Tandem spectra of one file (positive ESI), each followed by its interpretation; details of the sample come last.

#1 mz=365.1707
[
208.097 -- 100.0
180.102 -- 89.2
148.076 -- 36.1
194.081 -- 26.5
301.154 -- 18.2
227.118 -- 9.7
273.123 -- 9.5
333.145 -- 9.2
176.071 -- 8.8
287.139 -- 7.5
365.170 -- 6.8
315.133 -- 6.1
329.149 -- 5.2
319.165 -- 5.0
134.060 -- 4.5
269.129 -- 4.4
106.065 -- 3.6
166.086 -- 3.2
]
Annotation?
Ion formula C18H25N2O6+; adduct and structure open. Confidence 0.99. RT 4.7 min.
Peak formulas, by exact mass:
365.170 = C18H25N2O6+ (precursor)
333.145 = C17H21N2O5+ (loss of CH4O)
329.149 = C18H21N2O4+ (loss of 2 H2O)
319.165 = C17H23N2O4+ (loss of CH2O2)
315.133 = C17H19N2O4+ (loss of CH6O2)
301.154 = C17H21N2O3+ (loss of CH2O2 + H2O)
287.139 = C16H19N2O3+ (loss of C2H6O3)
273.123 = C15H17N2O3+ (loss of C3H8O3)
269.129 = C16H17N2O2+ (loss of C2H8O4)
227.118 = C14H15N2O+
208.097 = C11H14NO3+
194.081 = C10H12NO3+
180.102 = C10H14NO2+
176.071 = C10H10NO2+
148.076 = C9H10NO+
134.060 = C8H8NO+

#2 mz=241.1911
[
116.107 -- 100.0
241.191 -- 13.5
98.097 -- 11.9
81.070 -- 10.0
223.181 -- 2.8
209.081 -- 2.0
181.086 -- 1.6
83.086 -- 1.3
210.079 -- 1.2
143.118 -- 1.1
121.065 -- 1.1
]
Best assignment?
Ion formula C13H25N2O2+; adduct and structure open. Confidence 1.00. RT 5.5 min.
Peak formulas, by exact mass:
241.191 = C13H25N2O2+ (precursor)
116.107 = C6H14NO+
98.097 = C6H12N+
81.070 = C6H9+

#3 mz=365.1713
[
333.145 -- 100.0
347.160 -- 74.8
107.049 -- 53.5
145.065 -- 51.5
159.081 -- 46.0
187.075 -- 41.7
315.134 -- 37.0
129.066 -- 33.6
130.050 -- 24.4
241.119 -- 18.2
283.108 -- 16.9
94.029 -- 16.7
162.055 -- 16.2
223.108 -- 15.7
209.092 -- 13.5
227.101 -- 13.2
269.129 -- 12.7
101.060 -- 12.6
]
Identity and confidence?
C18H25N2O6+; most likely C18H24N2O6 as [M+H]+. No structure assigned. Confidence 0.86. RT 4.5 min.
Peak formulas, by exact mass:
347.160 = C18H23N2O5+ (loss of H2O)
333.145 = C17H21N2O5+ (loss of CH4O)
315.134 = C17H19N2O4+ (loss of CH6O2)
283.108 = C16H15N2O3+ (loss of C2H10O3)
269.129 = C16H17N2O2+ (loss of C2H8O4)
241.119 = C11H17N2O4+
223.108 = C11H15N2O3+
209.092 = C10H13N2O3+
187.075 = C12H11O2+
162.055 = C9H8NO2+
159.081 = C11H11O+
145.065 = C10H9O+
130.050 = C5H8NO3+
129.066 = C5H9N2O2+
107.049 = C7H7O+
101.060 = C5H9O2+
94.029 = C5H4NO+

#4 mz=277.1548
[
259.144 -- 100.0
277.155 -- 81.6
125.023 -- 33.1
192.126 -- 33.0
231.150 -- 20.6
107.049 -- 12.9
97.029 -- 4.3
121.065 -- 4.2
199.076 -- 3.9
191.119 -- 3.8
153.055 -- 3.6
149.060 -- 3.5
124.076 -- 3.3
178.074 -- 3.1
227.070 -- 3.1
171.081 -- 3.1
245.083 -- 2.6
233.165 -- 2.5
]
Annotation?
C15H21N2O3+; most likely C15H20N2O3 as [M+H]+. No structure assigned. Confidence 0.85. RT 4.8 min.
Peak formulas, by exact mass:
277.155 = C15H21N2O3+ (precursor)
259.144 = C15H19N2O2+ (loss of H2O)
231.150 = C14H19N2O+ (loss of CH2O2)
192.126 = C11H16N2O+•
125.023 = C6H5O3+
121.065 = C8H9O+
107.049 = C7H7O+
97.029 = C5H5O2+

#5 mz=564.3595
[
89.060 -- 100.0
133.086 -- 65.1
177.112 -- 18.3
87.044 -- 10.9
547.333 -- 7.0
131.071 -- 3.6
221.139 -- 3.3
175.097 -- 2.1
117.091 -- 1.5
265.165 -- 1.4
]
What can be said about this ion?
[M+NH4]+, C24H50O13, OCCOCCOCCOCCOCCOCCOCCOCCOCCOCCOCCOCCO, dodecaethylene glycol [level 2] Isomers are not excluded. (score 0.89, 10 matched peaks). RT 4.4 min.
Peak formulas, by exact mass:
547.333 = C24H51O13+ (loss of NH3)
265.165 = C12H25O6+ from *CCOCCOCCOCCOCCOCCO
221.139 = C10H21O5+ from *CCOCCOCCOCCOCCO
177.112 = C8H17O4+ from *CCOCCOCCOCCO
175.097 = C8H15O4+
133.086 = C6H13O3+ from *CCOCCOCCO
131.071 = C6H11O3+
117.091 = C6H13O2+
89.060 = C4H9O2+ from *CCOCCO
87.044 = C4H7O2+

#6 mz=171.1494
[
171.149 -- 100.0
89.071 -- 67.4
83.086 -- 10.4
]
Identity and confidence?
C9H19N2O+; most likely C9H18N2O as [M+H]+. No structure assigned. Confidence 0.93. RT 5.6 min.
Peak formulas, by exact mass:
171.149 = C9H19N2O+ (precursor)
89.071 = C3H9N2O+ (loss of C6H10)
83.086 = C6H11+ (loss of C3H8N2O)
Structure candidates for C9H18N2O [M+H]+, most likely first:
2-amino-N-cyclohexylpropanamide, CC(N)C(=O)NC1CCCCC1 0.08
2-(methylamino)-N-(1-methylcyclopentyl)acetamide, CNCC(=O)NC1(C)CCCC1 0.04
1-Cyclohexyl-3-ethylurea, CCNC(=O)NC1CCCCC1 0.04
not listed 0.84

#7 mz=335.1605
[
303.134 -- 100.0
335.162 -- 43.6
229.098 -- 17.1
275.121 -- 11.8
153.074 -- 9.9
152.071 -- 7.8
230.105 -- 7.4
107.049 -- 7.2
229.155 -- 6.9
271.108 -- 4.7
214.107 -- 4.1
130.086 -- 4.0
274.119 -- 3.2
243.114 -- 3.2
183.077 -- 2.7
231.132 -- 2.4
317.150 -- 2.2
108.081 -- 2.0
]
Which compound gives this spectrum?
Ion formula probably C17H23N2O5+. Confidence 0.83. RT 3.9 min.
Peak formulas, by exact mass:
335.162 = C17H23N2O5+ (precursor)
303.134 = C16H19N2O4+ (loss of CH4O)
271.108 = C15H15N2O3+ (loss of C2H8O2)
229.098 = C13H13N2O2+
214.107 = C10H16NO4+
152.071 = C8H10NO2+
107.049 = C7H7O+

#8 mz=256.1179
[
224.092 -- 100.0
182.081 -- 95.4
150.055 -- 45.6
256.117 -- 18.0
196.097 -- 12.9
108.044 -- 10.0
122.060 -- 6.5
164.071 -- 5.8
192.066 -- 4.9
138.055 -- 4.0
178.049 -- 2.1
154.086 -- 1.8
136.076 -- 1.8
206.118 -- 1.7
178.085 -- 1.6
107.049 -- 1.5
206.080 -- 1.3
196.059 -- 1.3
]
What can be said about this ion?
Ion formula C12H18NO5+; adduct and structure open. Confidence 1.00. RT 4.6 min.
Peak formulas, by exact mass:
256.117 = C12H18NO5+ (precursor)
224.092 = C11H14NO4+ (loss of CH4O)
196.097 = C10H14NO3+ (loss of C2H4O2)
192.066 = C10H10NO3+ (loss of C2H8O2)
182.081 = C9H12NO3+ (loss of C3H6O2)
164.071 = C9H10NO2+ (loss of C3H8O3)
150.055 = C8H8NO2+
122.060 = C7H8NO+
108.044 = C6H6NO+

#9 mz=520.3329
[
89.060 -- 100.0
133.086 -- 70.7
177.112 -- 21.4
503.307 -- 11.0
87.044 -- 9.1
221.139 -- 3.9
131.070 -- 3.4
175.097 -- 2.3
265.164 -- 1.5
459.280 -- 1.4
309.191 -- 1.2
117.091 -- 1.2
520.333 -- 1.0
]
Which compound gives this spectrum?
Putatively undecaethylene glycol (C22H46O12, [M+NH4]+): OCCOCCOCCOCCOCCOCCOCCOCCOCCOCCOCCO. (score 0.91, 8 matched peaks). RT 4.2 min.
Peak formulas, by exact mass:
520.333 = C22H50NO12+ (precursor)
503.307 = C22H47O12+ (loss of NH3)
221.139 = C10H21O5+ from *CCOCCOCCOCCOCCO
177.112 = C8H17O4+ from *CCOCCOCCOCCO
175.097 = C8H15O4+
133.086 = C6H13O3+ from *CCOCCOCCO
131.070 = C6H11O3+
89.060 = C4H9O2+ from *CCOCCO
87.044 = C4H7O2+

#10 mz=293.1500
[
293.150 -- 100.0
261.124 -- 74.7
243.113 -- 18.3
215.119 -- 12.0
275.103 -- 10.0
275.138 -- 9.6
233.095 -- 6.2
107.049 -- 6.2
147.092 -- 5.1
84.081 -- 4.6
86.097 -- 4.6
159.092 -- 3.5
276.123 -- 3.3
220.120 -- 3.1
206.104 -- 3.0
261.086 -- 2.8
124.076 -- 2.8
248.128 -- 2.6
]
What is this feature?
C15H21N2O4+; most likely C15H20N2O4 as [M+H]+. No structure assigned. Confidence 0.76. RT 3.8 min.
Peak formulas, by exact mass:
293.150 = C15H21N2O4+ (precursor)
276.123 = C15H18NO4+ (loss of NH3)
261.124 = C14H17N2O3+ (loss of CH4O)
243.113 = C14H15N2O2+ (loss of CH6O2)
159.092 = C10H11N2+
147.092 = C9H11N2+
107.049 = C7H7O+
86.097 = C5H12N+
84.081 = C5H10N+

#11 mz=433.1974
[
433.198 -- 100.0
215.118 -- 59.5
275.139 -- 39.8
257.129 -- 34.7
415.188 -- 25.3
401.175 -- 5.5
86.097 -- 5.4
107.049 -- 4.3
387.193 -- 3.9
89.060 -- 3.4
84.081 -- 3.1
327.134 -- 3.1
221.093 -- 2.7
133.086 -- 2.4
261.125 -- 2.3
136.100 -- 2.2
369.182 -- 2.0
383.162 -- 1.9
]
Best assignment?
C22H29N2O7+; most likely C22H28N2O7 as [M+H]+. No structure assigned. Confidence 0.86. RT 4.1 min.
Peak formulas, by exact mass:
433.198 = C22H29N2O7+ (precursor)
415.188 = C22H27N2O6+ (loss of H2O)
387.193 = C21H27N2O5+ (loss of CH2O2)
327.134 = C18H19N2O4+
275.139 = C15H19N2O3+
257.129 = C15H17N2O2+
221.093 = C11H13N2O3+
215.118 = C13H15N2O+
133.086 = C6H13O3+
107.049 = C7H7O+
89.060 = C4H9O2+
86.097 = C5H12N+
84.081 = C5H10N+

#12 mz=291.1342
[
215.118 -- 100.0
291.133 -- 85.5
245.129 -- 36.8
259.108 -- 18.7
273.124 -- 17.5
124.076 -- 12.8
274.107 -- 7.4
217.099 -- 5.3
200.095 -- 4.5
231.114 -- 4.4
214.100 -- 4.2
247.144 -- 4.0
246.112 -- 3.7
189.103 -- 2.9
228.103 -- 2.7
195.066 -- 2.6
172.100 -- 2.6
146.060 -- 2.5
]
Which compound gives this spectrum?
Ion formula C15H19N2O4+; adduct and structure open. Confidence 0.99. RT 3.9 min.
Peak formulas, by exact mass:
291.133 = C15H19N2O4+ (precursor)
273.124 = C15H17N2O3+ (loss of H2O)
259.108 = C14H15N2O3+ (loss of CH4O)
245.129 = C14H17N2O2+ (loss of CH2O2)
231.114 = C13H15N2O2+ (loss of C2H4O2)
215.118 = C13H15N2O+ (loss of C2H4O3)
124.076 = C7H10NO+

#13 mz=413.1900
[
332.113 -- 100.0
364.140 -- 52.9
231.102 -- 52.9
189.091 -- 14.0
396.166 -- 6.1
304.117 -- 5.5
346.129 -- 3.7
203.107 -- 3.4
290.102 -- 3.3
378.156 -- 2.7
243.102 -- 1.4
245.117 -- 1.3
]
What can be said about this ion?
C19H29N2O8+; most likely C19H25NO8 as [M+NH4]+. No structure assigned. Confidence 0.94. RT 5.2 min.
Peak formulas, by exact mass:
396.166 = C19H26NO8+ (loss of NH3)
364.140 = C18H22NO7+ (loss of CH7NO)
332.113 = C17H18NO6+ (loss of C2H11NO2)
304.117 = C16H18NO5+
231.102 = C14H15O3+
189.091 = C12H13O2+

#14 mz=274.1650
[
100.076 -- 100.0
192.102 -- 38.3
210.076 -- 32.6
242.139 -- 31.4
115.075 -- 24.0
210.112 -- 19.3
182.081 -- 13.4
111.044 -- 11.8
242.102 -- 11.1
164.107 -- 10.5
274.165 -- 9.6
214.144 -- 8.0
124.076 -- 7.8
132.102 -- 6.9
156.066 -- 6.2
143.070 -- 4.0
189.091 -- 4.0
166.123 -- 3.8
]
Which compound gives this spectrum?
C13H24NO5+; most likely C13H23NO5 as [M+H]+. No structure assigned. Confidence 0.95. RT 5.4 min.
Peak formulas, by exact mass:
274.165 = C13H24NO5+ (precursor)
242.139 = C12H20NO4+ (loss of CH4O)
214.144 = C11H20NO3+ (loss of C2H4O2)
210.112 = C11H16NO3+ (loss of C2H8O2)
192.102 = C11H14NO2+ (loss of C2H10O3)
164.107 = C10H14NO+
156.066 = C7H10NO3+
143.070 = C7H11O3+
132.102 = C6H14NO2+
124.076 = C7H10NO+
115.075 = C6H11O2+
111.044 = C6H7O2+
100.076 = C5H10NO+

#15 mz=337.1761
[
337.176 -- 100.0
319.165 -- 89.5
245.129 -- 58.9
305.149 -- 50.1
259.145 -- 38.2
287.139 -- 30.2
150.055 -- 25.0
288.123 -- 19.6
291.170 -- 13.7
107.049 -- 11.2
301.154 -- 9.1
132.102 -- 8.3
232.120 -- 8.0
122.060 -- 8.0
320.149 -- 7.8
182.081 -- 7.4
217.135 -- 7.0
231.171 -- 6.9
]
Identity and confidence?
C17H25N2O5+; most likely C17H24N2O5 as [M+H]+. No structure assigned. Confidence 0.86. RT 4.8 min.
Peak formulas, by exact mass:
337.176 = C17H25N2O5+ (precursor)
320.149 = C17H22NO5+ (loss of NH3)
319.165 = C17H23N2O4+ (loss of H2O)
305.149 = C16H21N2O4+ (loss of CH4O)
301.154 = C17H21N2O3+ (loss of 2 H2O)
291.170 = C16H23N2O3+ (loss of CH2O2)
288.123 = C16H18NO4+ (loss of CH7NO)
287.139 = C16H19N2O3+ (loss of CH6O2)
259.145 = C15H19N2O2+ (loss of C2H6O3)
245.129 = C14H17N2O2+ (loss of C3H8O3)
182.081 = C9H12NO3+
150.055 = C8H8NO2+
132.102 = C6H14NO2+
122.060 = C7H8NO+
107.049 = C7H7O+

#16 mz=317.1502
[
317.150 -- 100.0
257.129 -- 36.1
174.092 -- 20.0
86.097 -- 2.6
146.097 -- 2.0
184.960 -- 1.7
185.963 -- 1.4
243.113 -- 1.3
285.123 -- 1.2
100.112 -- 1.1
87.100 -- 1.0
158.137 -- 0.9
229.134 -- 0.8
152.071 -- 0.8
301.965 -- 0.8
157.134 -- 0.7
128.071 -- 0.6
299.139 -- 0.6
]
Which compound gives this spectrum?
Ion formula C17H21N2O4+; adduct and structure open. Confidence 0.99. RT 4.1 min.
Peak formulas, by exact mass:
317.150 = C17H21N2O4+ (precursor)
257.129 = C15H17N2O2+ (loss of C2H4O2)
174.092 = C11H12NO+
146.097 = C10H12N+
86.097 = C5H12N+

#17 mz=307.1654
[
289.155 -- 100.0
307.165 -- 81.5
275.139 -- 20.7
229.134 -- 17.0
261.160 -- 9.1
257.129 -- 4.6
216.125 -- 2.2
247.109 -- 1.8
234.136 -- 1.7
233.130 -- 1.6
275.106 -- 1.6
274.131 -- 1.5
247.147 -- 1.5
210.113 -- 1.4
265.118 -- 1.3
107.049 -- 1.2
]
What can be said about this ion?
C16H23N2O4+; most likely C16H22N2O4 as [M+H]+. No structure assigned. Confidence 0.92. RT 4.1 min.
Peak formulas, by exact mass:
307.165 = C16H23N2O4+ (precursor)
289.155 = C16H21N2O3+ (loss of H2O)
275.139 = C15H19N2O3+ (loss of CH4O)
261.160 = C15H21N2O2+ (loss of CH2O2)
257.129 = C15H17N2O2+ (loss of CH6O2)
229.134 = C14H17N2O+ (loss of C2H6O3)

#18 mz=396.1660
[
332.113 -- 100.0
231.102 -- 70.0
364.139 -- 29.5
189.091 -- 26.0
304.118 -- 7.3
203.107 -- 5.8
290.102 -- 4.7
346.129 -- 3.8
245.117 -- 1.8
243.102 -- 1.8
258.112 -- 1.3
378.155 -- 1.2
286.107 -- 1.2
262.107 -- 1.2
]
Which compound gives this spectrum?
Ion formula C19H26NO8+; adduct and structure open. Confidence 0.97. RT 5.2 min.
Peak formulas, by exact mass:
364.139 = C18H22NO7+ (loss of CH4O)
332.113 = C17H18NO6+ (loss of C2H8O2)
304.118 = C16H18NO5+ (loss of C3H8O3)
290.102 = C15H16NO5+
231.102 = C14H15O3+
203.107 = C13H15O2+
189.091 = C12H13O2+

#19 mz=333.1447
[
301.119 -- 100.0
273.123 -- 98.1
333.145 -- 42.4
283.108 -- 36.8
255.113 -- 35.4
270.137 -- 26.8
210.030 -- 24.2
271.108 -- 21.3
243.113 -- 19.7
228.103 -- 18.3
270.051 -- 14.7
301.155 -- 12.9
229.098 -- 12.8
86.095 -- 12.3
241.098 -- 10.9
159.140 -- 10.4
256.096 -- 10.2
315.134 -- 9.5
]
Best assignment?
C17H21N2O5+; most likely C17H20N2O5 as [M+H]+. No structure assigned. Confidence 0.79. RT 5.2 min.
Peak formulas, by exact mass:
333.145 = C17H21N2O5+ (precursor)
315.134 = C17H19N2O4+ (loss of H2O)
301.119 = C16H17N2O4+ (loss of CH4O)
283.108 = C16H15N2O3+ (loss of CH6O2)
273.123 = C15H17N2O3+ (loss of C2H4O2)
271.108 = C15H15N2O3+ (loss of C2H6O2)
270.137 = C16H18N2O2+•
256.096 = C15H14NO3+ (loss of C2H7NO2)
255.113 = C15H15N2O2+ (loss of C2H6O3)
243.113 = C14H15N2O2+ (loss of C3H6O3)
241.098 = C14H13N2O2+ (loss of C3H8O3)
229.098 = C13H13N2O2+
228.103 = C14H14NO2+

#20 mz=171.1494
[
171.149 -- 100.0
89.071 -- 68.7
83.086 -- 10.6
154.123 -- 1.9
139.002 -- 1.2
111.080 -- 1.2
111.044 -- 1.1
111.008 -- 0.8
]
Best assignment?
C9H19N2O+; most likely C9H18N2O as [M+H]+. No structure assigned. Confidence 0.96. RT 5.7 min.
Peak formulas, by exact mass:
171.149 = C9H19N2O+ (precursor)
89.071 = C3H9N2O+ (loss of C6H10)
83.086 = C6H11+ (loss of C3H8N2O)
Structure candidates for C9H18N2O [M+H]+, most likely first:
2-amino-N-cyclohexylpropanamide, CC(N)C(=O)NC1CCCCC1 0.07
3-amino-N-cyclohexylpropanamide, NCCC(=O)NC1CCCCC1 0.05
3-(cyclohexylamino)propanamide, NC(=O)CCNC1CCCCC1 0.04
not listed 0.84

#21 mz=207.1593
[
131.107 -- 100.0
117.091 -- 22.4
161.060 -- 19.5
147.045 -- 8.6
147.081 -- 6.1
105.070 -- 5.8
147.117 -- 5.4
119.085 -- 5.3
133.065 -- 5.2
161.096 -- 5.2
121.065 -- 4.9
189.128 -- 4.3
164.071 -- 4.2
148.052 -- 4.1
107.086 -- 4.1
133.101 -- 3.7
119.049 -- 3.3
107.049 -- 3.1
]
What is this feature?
C10H23O4+; most likely C10H22O4 as [M+H]+. No structure assigned. Confidence 0.95. RT 4.6 min.
Peak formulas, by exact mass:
131.107 = C7H15O2+ (loss of C3H8O2)
119.085 = C9H11+ (loss of CH12O4)
117.091 = C6H13O2+ (loss of C4H10O2)
107.086 = C8H11+
105.070 = C8H9+

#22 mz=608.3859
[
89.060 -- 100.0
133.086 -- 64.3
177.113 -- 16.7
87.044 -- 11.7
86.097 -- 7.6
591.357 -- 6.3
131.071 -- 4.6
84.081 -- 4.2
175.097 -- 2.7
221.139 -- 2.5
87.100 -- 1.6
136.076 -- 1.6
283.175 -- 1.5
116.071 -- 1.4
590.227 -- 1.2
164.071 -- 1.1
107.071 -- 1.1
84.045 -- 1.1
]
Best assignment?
Ion formula C26H58NO14+; adduct and structure open. Likely class: Organooxygen compounds. Confidence 0.99. RT 4.7 min.
Peak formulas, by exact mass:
177.113 = C8H17O4+
133.086 = C6H13O3+
131.071 = C6H11O3+
89.060 = C4H9O2+
87.044 = C4H7O2+

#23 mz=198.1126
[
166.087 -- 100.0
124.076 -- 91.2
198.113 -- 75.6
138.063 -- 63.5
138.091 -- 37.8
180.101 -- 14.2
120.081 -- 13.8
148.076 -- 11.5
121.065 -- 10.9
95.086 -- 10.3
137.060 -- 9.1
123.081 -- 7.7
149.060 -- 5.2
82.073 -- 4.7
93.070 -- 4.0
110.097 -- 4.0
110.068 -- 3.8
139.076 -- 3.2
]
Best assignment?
Ion formula C10H16NO3+; adduct and structure open. Confidence 1.00. RT 4.3 min.
Peak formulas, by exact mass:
198.113 = C10H16NO3+ (precursor)
180.101 = C10H14NO2+ (loss of H2O)
166.087 = C9H12NO2+ (loss of CH4O)
149.060 = C9H9O2+ (loss of CH7NO)
148.076 = C9H10NO+ (loss of CH6O2)
138.091 = C8H12NO+ (loss of C2H4O2)
137.060 = C8H9O2+ (loss of C2H7NO)
124.076 = C7H10NO+ (loss of C3H6O2)
123.081 = C8H11O+ (loss of C2H5NO2)
121.065 = C8H9O+ (loss of C2H7NO2)
120.081 = C8H10N+ (loss of C2H6O3)
95.086 = C7H11+
93.070 = C7H9+

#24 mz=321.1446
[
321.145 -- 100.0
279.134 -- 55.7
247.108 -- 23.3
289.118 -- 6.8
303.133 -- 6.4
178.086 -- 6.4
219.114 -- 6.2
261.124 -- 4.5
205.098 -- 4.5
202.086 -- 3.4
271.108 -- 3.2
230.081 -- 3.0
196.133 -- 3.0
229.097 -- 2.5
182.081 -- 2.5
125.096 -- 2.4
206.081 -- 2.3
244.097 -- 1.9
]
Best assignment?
C16H21N2O5+; most likely C16H20N2O5 as [M+H]+. No structure assigned. Confidence 0.84. RT 5.3 min.
Peak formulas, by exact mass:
321.145 = C16H21N2O5+ (precursor)
289.118 = C15H17N2O4+ (loss of CH4O)
279.134 = C14H19N2O4+ (loss of C2H2O)
271.108 = C15H15N2O3+ (loss of CH6O2)
261.124 = C14H17N2O3+ (loss of C2H4O2)
247.108 = C13H15N2O3+ (loss of C3H6O2)
230.081 = C13H12NO3+ (loss of C3H9NO2)
229.097 = C13H13N2O2+ (loss of C3H8O3)
219.114 = C12H15N2O2+
206.081 = C11H12NO3+
205.098 = C11H13N2O2+
202.086 = C12H12NO2+
196.133 = C11H18NO2+
182.081 = C9H12NO3+
178.086 = C10H12NO2+
125.096 = C8H13O+

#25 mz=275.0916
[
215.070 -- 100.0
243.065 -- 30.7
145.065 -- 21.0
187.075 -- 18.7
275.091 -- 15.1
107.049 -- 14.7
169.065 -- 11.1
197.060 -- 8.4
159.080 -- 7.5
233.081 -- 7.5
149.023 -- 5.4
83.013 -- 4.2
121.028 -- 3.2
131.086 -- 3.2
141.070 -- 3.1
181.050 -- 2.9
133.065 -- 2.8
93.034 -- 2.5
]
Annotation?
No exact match. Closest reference: Pelargonidin, Oc1ccc(-c2[o+]c3cc(O)cc(O)c3cc2O)cc1 ([M]+ 271.0601), shifted by +4.0313 (+H4). That gives C15H15O5+. Treat the relationship as a lead only. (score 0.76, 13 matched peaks). RT 5.1 min.
Peak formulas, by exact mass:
275.091 = C15H15O5+ (precursor)
243.065 = C14H11O4+ (loss of CH4O)
233.081 = C13H13O4+ (loss of C2H2O)
215.070 = C13H11O3+ (loss of C2H4O2)
197.060 = C13H9O2+ (loss of C2H6O3)
187.075 = C12H11O2+ (loss of C3H4O3)
181.050 = C9H9O4+ (loss of C6H6O)
169.065 = C12H9O+
149.023 = C8H5O3+
145.065 = C10H9O+
121.028 = C7H5O2+

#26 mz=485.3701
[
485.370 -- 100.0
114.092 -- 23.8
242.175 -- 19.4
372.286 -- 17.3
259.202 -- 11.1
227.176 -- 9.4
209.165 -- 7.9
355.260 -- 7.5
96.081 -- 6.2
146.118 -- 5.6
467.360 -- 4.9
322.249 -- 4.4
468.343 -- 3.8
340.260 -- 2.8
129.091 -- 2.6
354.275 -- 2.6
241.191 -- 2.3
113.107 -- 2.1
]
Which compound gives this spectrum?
C25H49N4O5+; most likely C25H48N4O5 as [M+H]+. No structure assigned. Likely class: Carboxylic acids and derivatives. Confidence 1.00. RT 4.7 min.
Peak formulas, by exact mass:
485.370 = C25H49N4O5+ (precursor)
468.343 = C25H46N3O5+ (loss of NH3)
467.360 = C25H47N4O4+ (loss of H2O)
372.286 = C19H38N3O4+
355.260 = C19H35N2O4+
354.275 = C19H36N3O3+
340.260 = C18H34N3O3+
322.249 = C18H32N3O2+
259.202 = C13H27N2O3+
242.175 = C13H24NO3+
241.191 = C13H25N2O2+
227.176 = C12H23N2O2+
209.165 = C12H21N2O+
146.118 = C7H16NO2+
129.091 = C7H13O2+
114.092 = C6H12NO+
113.107 = C6H13N2+
96.081 = C6H10N+
Structure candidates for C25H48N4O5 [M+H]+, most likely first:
COC(=O)CCCCCNC(=O)CCCCCNC(=O)CCCCCNC(=O)CCCCCN (in silico) 0.21
not listed 0.79

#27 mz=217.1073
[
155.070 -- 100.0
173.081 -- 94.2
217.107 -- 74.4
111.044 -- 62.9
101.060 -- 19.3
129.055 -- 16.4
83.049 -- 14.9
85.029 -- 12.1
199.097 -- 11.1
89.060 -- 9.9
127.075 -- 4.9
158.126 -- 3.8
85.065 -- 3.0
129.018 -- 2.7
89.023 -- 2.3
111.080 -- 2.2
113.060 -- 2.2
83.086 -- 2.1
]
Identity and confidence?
Ion formula C10H17O5+; adduct and structure open. Confidence 0.99. RT 4.6 min.
Peak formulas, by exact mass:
217.107 = C10H17O5+ (precursor)
199.097 = C10H15O4+ (loss of H2O)
173.081 = C8H13O4+ (loss of C2H4O)
155.070 = C8H11O3+ (loss of C2H6O2)
129.055 = C6H9O3+ (loss of C4H8O2)
127.075 = C7H11O2+ (loss of C3H6O3)
111.044 = C6H7O2+
101.060 = C5H9O2+
89.060 = C4H9O2+
85.029 = C4H5O2+
83.049 = C5H7O+

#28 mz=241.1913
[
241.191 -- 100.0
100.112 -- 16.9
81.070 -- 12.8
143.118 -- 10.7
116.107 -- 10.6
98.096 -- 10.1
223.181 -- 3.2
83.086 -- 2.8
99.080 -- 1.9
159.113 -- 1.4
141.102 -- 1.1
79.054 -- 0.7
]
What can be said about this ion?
Ion formula C13H25N2O2+; adduct and structure open. Confidence 0.93. RT 5.4 min.
Peak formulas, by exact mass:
241.191 = C13H25N2O2+ (precursor)
223.181 = C13H23N2O+ (loss of H2O)
159.113 = C7H15N2O2+ (loss of C6H10)
143.118 = C7H15N2O+ (loss of C6H10O)
141.102 = C7H13N2O+
116.107 = C6H14NO+
100.112 = C6H14N+
99.080 = C6H11O+
98.096 = C6H12N+
83.086 = C6H11+
81.070 = C6H9+
79.054 = C6H7+

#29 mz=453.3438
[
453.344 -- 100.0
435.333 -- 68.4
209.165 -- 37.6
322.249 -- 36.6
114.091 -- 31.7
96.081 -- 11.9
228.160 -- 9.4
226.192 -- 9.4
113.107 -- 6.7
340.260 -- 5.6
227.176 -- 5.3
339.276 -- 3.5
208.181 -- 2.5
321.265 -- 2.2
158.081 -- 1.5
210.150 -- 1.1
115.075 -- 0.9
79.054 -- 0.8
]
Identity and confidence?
Ion formula C24H45N4O4+; adduct and structure open. Confidence 0.99. RT 4.4 min.
Peak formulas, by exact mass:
453.344 = C24H45N4O4+ (precursor)
435.333 = C24H43N4O3+ (loss of H2O)
340.260 = C18H34N3O3+
339.276 = C18H35N4O2+
322.249 = C18H32N3O2+
228.160 = C12H22NO3+
227.176 = C12H23N2O2+
226.192 = C12H24N3O+
209.165 = C12H21N2O+
114.091 = C6H12NO+
113.107 = C6H13N2+
96.081 = C6H10N+

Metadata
Source given for the study: environmental samples
Instrument: Q Exactive
Run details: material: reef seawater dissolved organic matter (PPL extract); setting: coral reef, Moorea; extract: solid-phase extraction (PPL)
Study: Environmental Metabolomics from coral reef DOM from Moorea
